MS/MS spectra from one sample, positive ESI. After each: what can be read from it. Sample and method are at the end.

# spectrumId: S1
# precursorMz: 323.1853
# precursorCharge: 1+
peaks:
323.1852[479] (C18H27O5+ (precursor))
305.1755[884] (C18H25O4+)
287.1637[999] (C18H23O3+)
269.1550[697] (C18H21O2+)
265.1426[234] (C15H21O4+)
261.1481[217] (C16H21O3+)
259.1691[229] (C17H23O2+)
251.1443[221] (C18H19O+)
249.1447[204]
247.1347[274]
243.1372[262] (C16H19O2+)
241.1582[379] (C17H21O+)
229.1225[205] (C15H17O2+)
203.1057[208] (C13H15O2+)
193.1227[385] (C12H17O2+)
187.1114[222] (C13H15O+)
183.1154[207]
177.1261[268] (C12H17O+)
175.1123[443] (C12H15O+)
171.1139[245]
159.1168[445] (C12H15+)
159.0783[231]
157.1002[316] (C12H13+)
145.0652[540] (C10H9O+)
143.0841[292]
131.0855[410] (C10H11+)
117.0698[250] (C9H9+)
105.0678[213]
Interpretation: Composition C18H27O5+; not identified further. Confidence 0.99. Eluted at 180 s.

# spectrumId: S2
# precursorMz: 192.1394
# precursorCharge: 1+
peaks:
192.1392[999] (C12H18NO+ (precursor))
120.0523[43]
119.0497[510] (C8H7O+)
118.0638[24]
100.0758[14]
91.0542[68] (C7H7+)
Interpretation: Composition C12H18NO+; not identified further. Likely class: Benzene and substituted derivatives. Confidence 1.00. Eluted at 193 s.

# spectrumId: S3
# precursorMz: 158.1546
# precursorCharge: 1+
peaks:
158.1546[999] (C9H20NO+ (precursor))
116.1059[6] (C6H14NO+)
103.0925[5]
102.0910[133] (C5H12NO+)
Interpretation: Ion C9H20NO+, likely [M+H]+ of C9H19NO; structure open. Confidence 0.99. Eluted at 197 s.
Possible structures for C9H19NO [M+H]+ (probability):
  N-(2-methylpropyl)pentanamide, CCCCC(=O)NCC(C)C: 6%
  N,N-dibutylformamide, CCCCN(C=O)CCCC: 3%
  3-methyl-N-(2-methylpropyl)butanamide, CC(C)CNC(=O)CC(C)C: 3%
  not listed: 88%

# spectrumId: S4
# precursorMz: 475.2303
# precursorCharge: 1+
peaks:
475.2294[999] (C24H36NaO8+ (precursor))
459.2293[20]
443.2018[21] (C23H32NaO7+)
416.2087[45]
415.2076[168] (C22H32NaO6+)
401.1980[17] (C23H29O6+)
399.2116[18] (C22H32NaO5+)
398.1998[24]
397.2018[26] (C24H29O5+)
383.1799[82]
381.1957[25]
376.1797[26]
359.1836[25]
356.1874[27]
355.1866[137] (C20H28NaO4+)
341.1731[21]
339.1928[99] (C20H28NaO3+)
323.1606[44] (C19H24NaO3+)
300.1645[25]
299.1589[65]
295.1635[25]
255.1346[23] (C15H20NaO2+)
233.1148[22] (C12H18NaO3+)
231.0977[22] (C12H16NaO3+)
214.0916[17]
213.0871[93] (C12H14NaO2+)
168.0449[17]
125.0959[23] (C8H13O+)
Interpretation: Ion C24H36NaO8+, likely [M+Na]+ of C24H36O8; structure open. Confidence 0.95. Eluted at 209 s.

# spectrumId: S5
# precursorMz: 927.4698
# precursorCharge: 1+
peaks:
477.2364[44]
476.2329[238]
475.2305[999]
443.2023[21]
416.2093[42]
415.2089[183]
399.2112[20]
398.2029[25]
355.1862[48] (C20H28NaO4+)
213.0884[32]
Interpretation: Composition C48H72NaO16+; not identified further. Confidence 0.92. Eluted at 209 s.

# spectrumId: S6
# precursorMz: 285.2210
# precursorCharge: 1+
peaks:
285.2211[999] (C20H29O+ (precursor))
267.2093[855] (C20H27+)
257.2262[125] (C19H29+)
239.1792[173] (C18H23+)
225.1664[124]
211.1512[239]
203.1417[268] (C14H19O+)
201.1643[183] (C15H21+)
199.1478[211] (C15H19+)
197.1307[163]
185.1305[349]
183.1158[160] (C14H15+)
181.1010[180]
175.1467[200]
173.1314[197] (C13H17+)
172.1199[130]
171.1161[294] (C13H15+)
169.1021[194] (C13H13+)
160.1209[160]
157.0994[260]
155.0859[124] (C12H11+)
145.1012[432]
143.0842[155]
141.0694[162] (C11H9+)
133.1003[138] (C10H13+)
131.0861[155] (C10H11+)
119.0845[328] (C9H11+)
107.0859[159] (C8H11+)
Interpretation: Composition C20H29O+; not identified further. Confidence 1.00. Eluted at 242 s.

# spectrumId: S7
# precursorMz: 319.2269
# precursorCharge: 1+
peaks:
319.2267[999] (C20H31O3+ (precursor))
301.2158[197] (C20H29O2+)
285.2195[86]
283.2058[205] (C20H27O+)
265.1951[93] (C20H25+)
223.1473[78] (C17H19+)
215.1427[187] (C15H19O+)
211.1461[119]
209.1326[113]
197.1316[199]
185.1318[125] (C14H17+)
183.1155[151]
181.1013[70]
175.1088[79]
173.1315[73] (C13H17+)
171.1147[113]
169.1011[91] (C13H13+)
162.9750[99]
159.1178[82] (C12H15+)
157.1011[195] (C12H13+)
156.0919[77]
155.0857[111] (C12H11+)
145.1001[144]
143.0856[128] (C11H11+)
141.0731[81]
131.0857[92] (C10H11+)
127.1114[119] (C8H15O+)
105.0715[72]
Interpretation: Composition C20H31O3+; not identified further. Confidence 1.00. Eluted at 243 s.

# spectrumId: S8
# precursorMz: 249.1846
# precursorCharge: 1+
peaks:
249.1846[999] (C16H25O2+ (precursor))
247.1680[129]
231.1715[224]
213.1651[107]
207.1362[138]
203.1391[111]
193.1210[196] (C12H17O2+)
189.1625[413] (C14H21+)
187.1478[127] (C14H19+)
179.1063[107] (C11H15O2+)
157.0999[107]
149.1331[160] (C11H17+)
148.1197[117]
147.1167[498] (C11H15+)
147.0791[100]
145.1004[118]
143.0840[100]
135.1146[155]
133.1000[225]
131.0844[159] (C10H11+)
129.0707[160] (C10H9+)
121.0998[231]
119.0855[200] (C9H11+)
117.0698[126] (C9H9+)
115.0530[116]
107.0842[185]
105.0704[440] (C8H9+)
93.0701[102] (C7H9+)
Interpretation: Composition C16H25O2+; not identified further. Confidence 1.00. Eluted at 246 s.

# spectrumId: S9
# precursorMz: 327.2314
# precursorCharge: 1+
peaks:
327.2314[210] (C22H31O2+ (precursor))
285.2192[72] (C20H29O+)
268.2140[217]
267.2106[999] (C20H27+)
252.1893[45]
237.1628[92] (C18H21+)
226.1628[41]
225.1626[228] (C17H21+)
224.1541[47]
211.1472[119] (C16H19+)
209.1300[155]
197.1306[84]
196.1224[44]
185.1316[84] (C14H17+)
184.1221[55]
183.1169[170] (C14H15+)
182.1120[42]
181.0997[51]
173.1310[269]
171.1155[113]
169.1014[117] (C13H13+)
159.1153[54]
158.1057[50]
157.0999[62]
155.0850[88] (C12H11+)
145.0997[90]
143.0841[99]
131.0842[83]
Interpretation: Composition C22H31O2+; not identified further. Confidence 1.00. Eluted at 251 s.

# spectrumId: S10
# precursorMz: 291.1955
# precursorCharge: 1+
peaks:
291.1946[502] (C18H27O3+ (precursor))
274.1885[187]
273.1841[805] (C18H25O2+)
255.1729[330] (C18H23O+)
237.1636[234] (C18H21+)
233.1538[235] (C15H21O2+)
196.1426[161]
195.1379[999] (C12H19O2+)
183.1152[162]
177.1273[340] (C12H17O+)
175.1113[316] (C12H15O+)
171.1168[241] (C13H15+)
169.1009[239]
159.1165[447] (C12H15+)
157.1005[198] (C12H13+)
155.0846[217] (C12H11+)
149.1319[360] (C11H17+)
149.0956[219] (C10H13O+)
145.1004[442]
143.0856[270] (C11H11+)
135.1155[288]
133.1004[519] (C10H13+)
131.0853[692] (C10H11+)
129.0688[296] (C10H9+)
119.0854[363] (C9H11+)
117.0693[489] (C9H9+)
105.0693[339] (C8H9+)
91.0541[254] (C7H7+)
Interpretation: Composition C18H27O3+; not identified further. Confidence 1.00. Eluted at 260 s.
Possible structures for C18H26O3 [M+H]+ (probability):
  Ecklonialactone A, CCC1OC(=O)CCCCC=CCC=CC2C1CC1OC12: 10%
  not listed: 90%

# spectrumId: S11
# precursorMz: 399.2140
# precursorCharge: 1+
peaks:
399.2145[358] (C22H32NaO5+ (precursor))
341.1997[71]
340.1950[191]
339.1930[999] (C20H28NaO3+)
323.1987[29]
159.1189[27]
147.1172[26]
131.0825[34]
Interpretation: Composition C22H32NaO5+; not identified further. Confidence 0.92. Eluted at 283 s.

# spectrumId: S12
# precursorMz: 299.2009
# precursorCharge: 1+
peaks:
299.2009[999] (C20H27O2+ (precursor))
283.2044[240]
281.1876[179]
245.1543[128] (C16H21O2+)
241.1943[127] (C18H25+)
237.1655[121]
197.1318[127] (C15H17+)
187.1479[194] (C14H19+)
187.1102[116]
185.1311[119] (C14H17+)
183.1165[236] (C14H15+)
171.1155[249] (C13H15+)
169.0992[185]
159.1170[226] (C12H15+)
157.0987[258]
155.0843[177]
145.0996[388]
143.0854[413] (C11H11+)
142.0779[160] (C11H10+•)
141.0691[175] (C11H9+)
133.1009[189] (C10H13+)
131.0857[562] (C10H11+)
129.0692[367] (C10H9+)
128.0589[125]
121.1019[149] (C9H13+)
119.0842[213]
117.0689[319] (C9H9+)
91.0553[115]
Interpretation: Composition C20H27O2+; not identified further. Confidence 1.00. Eluted at 307 s.

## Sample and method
Organism: Cyanobacteria
MS platform: maXis
Study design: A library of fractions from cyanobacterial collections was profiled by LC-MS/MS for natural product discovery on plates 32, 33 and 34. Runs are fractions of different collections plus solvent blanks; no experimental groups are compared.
Dataset: Cyanobacteria Plate 32 33 34
MassIVE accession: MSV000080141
